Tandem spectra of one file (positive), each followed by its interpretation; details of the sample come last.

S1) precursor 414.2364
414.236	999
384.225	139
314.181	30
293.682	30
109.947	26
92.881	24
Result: Ion C21H33N3NaO4+, likely [M+Na]+ of C21H33N3O4; structure open. This ion alone may not settle the call. RT = 12.8 min.
Peak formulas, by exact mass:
- 384.225 = C20H31N3NaO3+
- 414.236 = C21H33N3NaO4+ precursor

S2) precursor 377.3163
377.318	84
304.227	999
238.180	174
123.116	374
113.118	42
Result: Ion C23H41N2O2+, likely [M+H]+ of C23H40N2O2; structure open. RT = 13.4 min.
Peak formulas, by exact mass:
- 123.116 = C9H15+
- 238.180 = C14H24NO2+
- 304.227 = C19H30NO2+
- 377.318 = C23H41N2O2+ precursor

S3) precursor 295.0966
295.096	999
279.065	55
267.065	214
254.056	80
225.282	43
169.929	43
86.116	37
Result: Composition C18H15O4+; not identified further. RT = 11.3 min.
Chance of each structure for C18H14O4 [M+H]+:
- 0.14 5,7-dihydroxy-2-phenyl-6-prop-2-enylchromen-4-one, C=CCc1c(O)cc2oc(-c3ccccc3)cc(=O)c2c1O
- 0.14 5,7-dihydroxy-2-phenyl-8-prop-2-enylchromen-4-one, C=CCc1c(O)cc(O)c2c(=O)cc(-c3ccccc3)oc12
- 0.11 5-hydroxy-2-phenyl-7-prop-2-enoxychromen-4-one, C=CCOc1cc(O)c2c(=O)cc(-c3ccccc3)oc2c1
- 0.61 none of these
Peak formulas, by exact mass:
- 254.056 = C15H10O4+•
- 267.065 = C16H11O4+
- 295.096 = C18H15O4+ precursor

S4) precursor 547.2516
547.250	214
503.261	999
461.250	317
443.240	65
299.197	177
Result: Ion C27H40NaO10+, likely [M+Na]+ of C27H40O10; structure open. RT = 12.0 min.
Peak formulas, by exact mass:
- 299.197 = C18H28NaO2+
- 443.240 = C24H36NaO6+
- 461.250 = C24H38NaO7+
- 503.261 = C26H40NaO8+
- 547.250 = C27H40NaO10+ precursor

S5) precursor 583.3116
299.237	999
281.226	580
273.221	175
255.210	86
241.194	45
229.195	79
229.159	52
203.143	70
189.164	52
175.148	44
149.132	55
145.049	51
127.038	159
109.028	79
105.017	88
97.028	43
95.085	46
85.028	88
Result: Composition C30H47O11+; not identified further. RT = 12.0 min.
Peak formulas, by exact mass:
- 85.028 = C4H5O2+
- 95.085 = C7H11+
- 97.028 = C5H5O2+
- 105.017 = C3H5O4+
- 109.028 = C6H5O2+
- 127.038 = C6H7O3+
- 145.049 = C6H9O4+
- 149.132 = C11H17+
- 175.148 = C13H19+
- 189.164 = C14H21+
- 203.143 = C14H19O+
- 229.159 = C16H21O+
- 229.195 = C17H25+
- 241.194 = C18H25+
- 255.210 = C19H27+
- 273.221 = C19H29O+
- 281.226 = C21H29+
- 299.237 = C21H31O+

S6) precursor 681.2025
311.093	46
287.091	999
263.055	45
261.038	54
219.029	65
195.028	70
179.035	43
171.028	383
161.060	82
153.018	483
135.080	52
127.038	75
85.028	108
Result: Composition C31H37O17+; not identified further. RT = 10.9 min.
Peak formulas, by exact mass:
- 85.028 = C4H5O2+
- 127.038 = C6H7O3+
- 135.080 = C9H11O+
- 153.018 = C7H5O4+
- 161.060 = C10H9O2+
- 171.028 = C7H7O5+
- 195.028 = C9H7O5+
- 219.029 = C11H7O5+
- 261.038 = C13H9O6+
- 287.091 = C16H15O5+

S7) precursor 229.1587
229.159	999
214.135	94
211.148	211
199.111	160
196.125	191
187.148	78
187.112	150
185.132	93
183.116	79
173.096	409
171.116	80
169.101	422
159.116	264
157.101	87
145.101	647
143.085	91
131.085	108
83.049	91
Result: Composition C16H21O+; not identified further. RT = 10.9 min.
Peak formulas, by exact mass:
- 83.049 = C5H7O+
- 131.085 = C10H11+
- 143.085 = C11H11+
- 145.101 = C11H13+
- 157.101 = C12H13+
- 159.116 = C12H15+
- 169.101 = C13H13+
- 171.116 = C13H15+
- 173.096 = C12H13O+
- 183.116 = C14H15+
- 185.132 = C14H17+
- 187.112 = C13H15O+
- 187.148 = C14H19+
- 196.125 = C15H16+•
- 199.111 = C14H15O+
- 211.148 = C16H19+
- 214.135 = C15H18O+•
- 229.159 = C16H21O+ precursor

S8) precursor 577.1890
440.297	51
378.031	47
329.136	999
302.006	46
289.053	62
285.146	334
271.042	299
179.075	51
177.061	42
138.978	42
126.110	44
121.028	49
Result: Ion C26H34NaO13+, likely [M+Na]+ of C26H34O13; structure open. RT = 11.2 min.
Peak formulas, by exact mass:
- 121.028 = C7H5O2+
- 271.042 = C9H12NaO8+
- 285.146 = C16H22NaO3+
- 289.053 = C11H13O9+
- 329.136 = C17H22NaO5+

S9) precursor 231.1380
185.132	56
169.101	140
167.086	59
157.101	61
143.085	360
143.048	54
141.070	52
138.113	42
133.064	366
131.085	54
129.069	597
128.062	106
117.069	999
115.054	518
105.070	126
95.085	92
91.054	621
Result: Composition C15H19O2+; not identified further. RT = 11.1 min.
Peak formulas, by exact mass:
- 91.054 = C7H7+
- 95.085 = C7H11+
- 105.070 = C8H9+
- 115.054 = C9H7+
- 117.069 = C9H9+
- 128.062 = C10H8+•
- 129.069 = C10H9+
- 131.085 = C10H11+
- 133.064 = C9H9O+
- 141.070 = C11H9+
- 143.048 = C10H7O+
- 143.085 = C11H11+
- 157.101 = C12H13+
- 167.086 = C13H11+
- 169.101 = C13H13+
- 185.132 = C14H17+

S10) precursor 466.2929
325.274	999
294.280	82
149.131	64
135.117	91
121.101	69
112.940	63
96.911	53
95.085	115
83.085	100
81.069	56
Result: lysophosphatidylethanolamine; LPE 17:1; C22H44NO7P; [M+H]+. RT = 15.0 min.
Peak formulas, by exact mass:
- 81.069 = C6H9+
- 83.085 = C6H11+
- 95.085 = C7H11+
- 121.101 = C9H13+
- 135.117 = C10H15+
- 149.131 = C11H17+

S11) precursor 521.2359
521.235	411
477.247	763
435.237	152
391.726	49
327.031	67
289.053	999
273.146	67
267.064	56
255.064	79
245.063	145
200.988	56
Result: Ion C25H38NaO10+, likely [M+Na]+ of C25H38O10; structure open. RT = 11.7 min.
Peak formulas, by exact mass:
- 200.988 = C3H5O10+
- 245.063 = C8H14NaO7+
- 255.064 = C15H11O4+
- 267.064 = C16H11O4+
- 289.053 = C9H14NaO9+
- 327.031 = C11H12NaO10+
- 435.237 = C24H35O7+
- 521.235 = C25H38NaO10+ precursor

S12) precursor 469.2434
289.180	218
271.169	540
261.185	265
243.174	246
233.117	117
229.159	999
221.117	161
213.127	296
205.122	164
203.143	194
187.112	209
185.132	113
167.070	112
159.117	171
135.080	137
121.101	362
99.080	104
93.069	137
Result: Composition C24H37O9+; not identified further. RT = 10.9 min.
Peak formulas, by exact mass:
- 93.069 = C7H9+
- 99.080 = C6H11O+
- 121.101 = C9H13+
- 135.080 = C9H11O+
- 159.117 = C12H15+
- 167.070 = C9H11O3+
- 185.132 = C14H17+
- 187.112 = C13H15O+
- 203.143 = C14H19O+
- 205.122 = C13H17O2+
- 213.127 = C15H17O+
- 221.117 = C13H17O3+
- 229.159 = C16H21O+
- 233.117 = C14H17O3+
- 243.174 = C17H23O+
- 271.169 = C18H23O2+

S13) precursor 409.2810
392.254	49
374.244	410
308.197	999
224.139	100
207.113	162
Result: Best ion formula, uncertain: C21H37N4O4+. RT = 15.3 min.
Peak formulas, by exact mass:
- 207.113 = C11H15N2O2+
- 224.139 = C11H18N3O2+
- 374.244 = C21H32N3O3+
- 392.254 = C21H34N3O4+

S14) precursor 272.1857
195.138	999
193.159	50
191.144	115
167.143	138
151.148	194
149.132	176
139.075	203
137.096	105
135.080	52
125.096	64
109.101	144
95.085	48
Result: Ion C14H26NO4+, likely [M+NH4]+ of C14H22O4; structure open. RT = 13.4 min.
Peak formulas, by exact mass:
- 95.085 = C7H11+
- 109.101 = C8H13+
- 125.096 = C8H13O+
- 135.080 = C9H11O+
- 137.096 = C9H13O+
- 139.075 = C8H11O2+
- 149.132 = C11H17+
- 151.148 = C11H19+
- 167.143 = C11H19O+
- 195.138 = C12H19O2+

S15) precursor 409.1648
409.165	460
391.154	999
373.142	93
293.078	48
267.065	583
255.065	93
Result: Composition C24H25O6+; not identified further. RT = 11.7 min.
Peak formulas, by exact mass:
- 255.065 = C15H11O4+
- 267.065 = C16H11O4+
- 373.142 = C24H21O4+
- 391.154 = C24H23O5+
- 409.165 = C24H25O6+ precursor

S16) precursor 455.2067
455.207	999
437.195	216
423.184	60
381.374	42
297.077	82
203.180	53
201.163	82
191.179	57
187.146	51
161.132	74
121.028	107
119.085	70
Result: Ion C20H24FN10O2+; neutral C20H23FN10O2, RDBE 14; structure open. RT = 11.0 min.
Peak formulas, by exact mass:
- 119.085 = C9H11+
- 121.028 = C7H5O2+
- 161.132 = C12H17+
- 297.077 = C15H10FN4O2+
- 437.195 = C20H22FN10O+
- 455.207 = C20H24FN10O2+ precursor

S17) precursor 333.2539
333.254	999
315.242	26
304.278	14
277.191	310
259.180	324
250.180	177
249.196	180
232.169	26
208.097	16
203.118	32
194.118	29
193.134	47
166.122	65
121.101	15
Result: Ion C20H33N2O2+, likely [M+H]+ of C20H32N2O2; structure open. Likely class: Benzene and substituted derivatives. RT = 15.5 min.
Chance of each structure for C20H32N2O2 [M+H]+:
- 0.20 CC(C)(C)C(=O)Nc1cc(NC(=O)C(C)(C)C)cc(C(C)(C)C)c1 (in silico)
- 0.80 none of these
Peak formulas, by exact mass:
- 121.101 = C9H13+
- 166.122 = C10H16NO+
- 194.118 = C11H16NO2+
- 203.118 = C12H15N2O+
- 232.169 = C15H22NO+
- 249.196 = C15H25N2O+
- 250.180 = C15H24NO2+
- 259.180 = C16H23N2O+
- 277.191 = C16H25N2O2+
- 315.242 = C20H31N2O+
- 333.254 = C20H33N2O2+ precursor

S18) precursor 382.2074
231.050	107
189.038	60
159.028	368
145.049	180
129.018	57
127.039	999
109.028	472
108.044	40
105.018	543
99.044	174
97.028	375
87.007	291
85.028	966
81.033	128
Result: Ion C16H32NO9+, likely [M+NH4]+ of C16H28O9; structure open. RT = 10.8 min.
Peak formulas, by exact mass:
- 81.033 = C5H5O+
- 85.028 = C4H5O2+
- 87.007 = C3H3O3+
- 97.028 = C5H5O2+
- 99.044 = C5H7O2+
- 105.018 = C3H5O4+
- 109.028 = C6H5O2+
- 127.039 = C6H7O3+
- 129.018 = C5H5O4+
- 145.049 = C6H9O4+
- 159.028 = C6H7O5+
- 189.038 = C7H9O6+

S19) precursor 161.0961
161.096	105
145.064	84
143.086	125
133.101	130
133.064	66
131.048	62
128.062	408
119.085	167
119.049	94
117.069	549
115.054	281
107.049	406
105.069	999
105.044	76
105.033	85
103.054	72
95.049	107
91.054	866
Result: Composition C11H13O+; not identified further. RT = 11.6 min.
Peak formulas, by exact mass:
- 91.054 = C7H7+
- 95.049 = C6H7O+
- 103.054 = C8H7+
- 105.033 = C7H5O+
- 105.069 = C8H9+
- 107.049 = C7H7O+
- 115.054 = C9H7+
- 117.069 = C9H9+
- 119.049 = C8H7O+
- 119.085 = C9H11+
- 128.062 = C10H8+•
- 131.048 = C9H7O+
- 133.064 = C9H9O+
- 133.101 = C10H13+
- 143.086 = C11H11+
- 145.064 = C10H9O+
- 161.096 = C11H13O+ precursor

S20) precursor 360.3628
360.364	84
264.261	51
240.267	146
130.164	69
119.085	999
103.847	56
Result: Composition C25H46N+; not identified further. RT = 14.9 min.
Peak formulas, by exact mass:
- 119.085 = C9H11+
- 240.267 = C16H34N+
- 360.364 = C25H46N+ precursor

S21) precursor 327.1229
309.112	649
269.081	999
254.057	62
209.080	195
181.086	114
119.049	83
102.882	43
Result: Composition C19H19O5+; not identified further. RT = 13.1 min.
Peak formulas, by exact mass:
- 119.049 = C8H7O+
- 181.086 = C10H13O3+
- 209.080 = C11H13O4+
- 269.081 = C16H13O4+
- 309.112 = C19H17O4+

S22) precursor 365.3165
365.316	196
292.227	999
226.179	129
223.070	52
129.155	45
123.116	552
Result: Ion C22H41N2O2+, likely [M+H]+ of C22H40N2O2; structure open. RT = 12.8 min.
Chance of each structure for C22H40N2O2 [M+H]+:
- 0.06 CCC(C)(CC)C1C(=O)N(C2CC(C)(C)NC(C)(C)C2)C(=O)C1C(C)C
- 0.04 CCCCCCCCCC1CC(=O)N(C2CC(C)(C)NC(C)(C)C2)C1=O (in silico)
- 0.90 none of these
Peak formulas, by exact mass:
- 123.116 = C9H15+
- 226.179 = C13H24NO2+
- 292.227 = C18H30NO2+
- 365.316 = C22H41N2O2+ precursor

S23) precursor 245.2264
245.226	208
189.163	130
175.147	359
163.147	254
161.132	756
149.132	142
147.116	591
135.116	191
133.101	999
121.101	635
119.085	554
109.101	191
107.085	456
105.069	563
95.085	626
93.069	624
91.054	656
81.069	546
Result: Composition C18H29+; not identified further. RT = 14.5 min.
Peak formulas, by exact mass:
- 81.069 = C6H9+
- 91.054 = C7H7+
- 93.069 = C7H9+
- 95.085 = C7H11+
- 105.069 = C8H9+
- 107.085 = C8H11+
- 109.101 = C8H13+
- 119.085 = C9H11+
- 121.101 = C9H13+
- 133.101 = C10H13+
- 135.116 = C10H15+
- 147.116 = C11H15+
- 149.132 = C11H17+
- 161.132 = C12H17+
- 163.147 = C12H19+
- 175.147 = C13H19+
- 189.163 = C14H21+
- 245.226 = C18H29+ precursor

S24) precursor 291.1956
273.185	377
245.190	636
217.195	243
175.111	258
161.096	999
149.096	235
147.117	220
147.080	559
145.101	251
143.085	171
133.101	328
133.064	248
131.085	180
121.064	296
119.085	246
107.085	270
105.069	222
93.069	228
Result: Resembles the [M+H-H2O]+ spectrum of 7-hydroxy-1,4a-dimethyl-9-oxo-7-propan-2-yl-2,3,4,4b,5,6,10,10a-octahydrophenanthrene-1-carboxylic acid (CC(C)C1(O)C=C2C(=O)CC3C(C)(C(=O)O)CCCC3(C)C2CC1, m/z 317.2111); the precursor differs by -C2H2. Ion formula C18H27O3+. The scaffold is a hypothesis. RT = 12.7 min.
Peak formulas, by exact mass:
- 93.069 = C7H9+
- 105.069 = C8H9+
- 107.085 = C8H11+
- 119.085 = C9H11+
- 121.064 = C8H9O+
- 131.085 = C10H11+
- 133.064 = C9H9O+
- 133.101 = C10H13+
- 143.085 = C11H11+
- 145.101 = C11H13+
- 147.080 = C10H11O+
- 147.117 = C11H15+
- 149.096 = C10H13O+
- 161.096 = C11H13O+
- 175.111 = C12H15O+
- 217.195 = C16H25+
- 245.190 = C17H25O+
- 273.185 = C18H25O2+

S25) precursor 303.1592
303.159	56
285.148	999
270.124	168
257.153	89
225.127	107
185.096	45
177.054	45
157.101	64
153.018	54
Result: Composition C18H23O4+; not identified further. RT = 11.3 min.
Peak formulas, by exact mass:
- 153.018 = C7H5O4+
- 157.101 = C12H13+
- 177.054 = C10H9O3+
- 185.096 = C13H13O+
- 225.127 = C16H17O+
- 257.153 = C17H21O2+
- 270.124 = C17H18O3+•
- 285.148 = C18H21O3+
- 303.159 = C18H23O4+ precursor

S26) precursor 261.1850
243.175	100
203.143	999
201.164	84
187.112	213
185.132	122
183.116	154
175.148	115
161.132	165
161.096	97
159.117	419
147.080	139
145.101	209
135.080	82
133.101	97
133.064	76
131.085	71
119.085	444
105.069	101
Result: Composition C17H25O2+; not identified further. RT = 10.9 min.
Peak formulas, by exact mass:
- 105.069 = C8H9+
- 119.085 = C9H11+
- 131.085 = C10H11+
- 133.064 = C9H9O+
- 133.101 = C10H13+
- 135.080 = C9H11O+
- 145.101 = C11H13+
- 147.080 = C10H11O+
- 159.117 = C12H15+
- 161.096 = C11H13O+
- 161.132 = C12H17+
- 175.148 = C13H19+
- 183.116 = C14H15+
- 185.132 = C14H17+
- 187.112 = C13H15O+
- 201.164 = C15H21+
- 203.143 = C14H19O+

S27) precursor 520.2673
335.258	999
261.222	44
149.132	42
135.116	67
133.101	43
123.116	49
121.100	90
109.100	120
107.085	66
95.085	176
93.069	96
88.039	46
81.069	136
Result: Composition C24H43NO9P+; not identified further. RT = 14.4 min.
Peak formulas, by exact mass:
- 81.069 = C6H9+
- 88.039 = C3H6NO2+
- 93.069 = C7H9+
- 95.085 = C7H11+
- 107.085 = C8H11+
- 109.100 = C8H13+
- 121.100 = C9H13+
- 123.116 = C9H15+
- 133.101 = C10H13+
- 135.116 = C10H15+
- 149.132 = C11H17+
- 335.258 = C21H35O3+

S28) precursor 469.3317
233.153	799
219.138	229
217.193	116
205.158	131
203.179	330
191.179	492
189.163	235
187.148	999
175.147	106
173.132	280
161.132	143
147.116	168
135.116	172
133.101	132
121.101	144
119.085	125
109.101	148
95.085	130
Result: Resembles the [M+H-H2O]+ spectrum of 3-O-acetyl-11-hydroxy-beta-boswellic acid (CC(=O)OC1CCC2(C)C(CCC3(C)C2C(O)C=C2C4C(C)C(C)CCC4(C)CCC23C)C1(C)C(=O)O, m/z 497.3625); the precursor differs by -C2H4. That gives C30H45O4+. The scaffold is a hypothesis. RT = 11.9 min.
Peak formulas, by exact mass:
- 95.085 = C7H11+
- 109.101 = C8H13+
- 119.085 = C9H11+
- 121.101 = C9H13+
- 133.101 = C10H13+
- 135.116 = C10H15+
- 147.116 = C11H15+
- 161.132 = C12H17+
- 173.132 = C13H17+
- 175.147 = C13H19+
- 187.148 = C14H19+
- 189.163 = C14H21+
- 191.179 = C14H23+
- 203.179 = C15H23+
- 219.138 = C14H19O2+
- 233.153 = C15H21O2+

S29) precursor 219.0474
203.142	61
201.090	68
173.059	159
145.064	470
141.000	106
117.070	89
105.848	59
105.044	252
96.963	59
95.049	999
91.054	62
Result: Composition C12H11O2S+; not identified further. RT = 13.5 min.
Peak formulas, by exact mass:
- 91.054 = C7H7+
- 95.049 = C6H7O+
- 117.070 = C9H9+
- 141.000 = C6H5O2S+
- 145.064 = C10H9O+
- 173.059 = C11H9O2+

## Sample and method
Organism: Sorghum bicolor
MS platform: Orbitrap Fusion
Strain: accession PI56
Material: root
Method: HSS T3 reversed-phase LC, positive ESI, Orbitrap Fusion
Data set: Sorghum Root Metabolomics
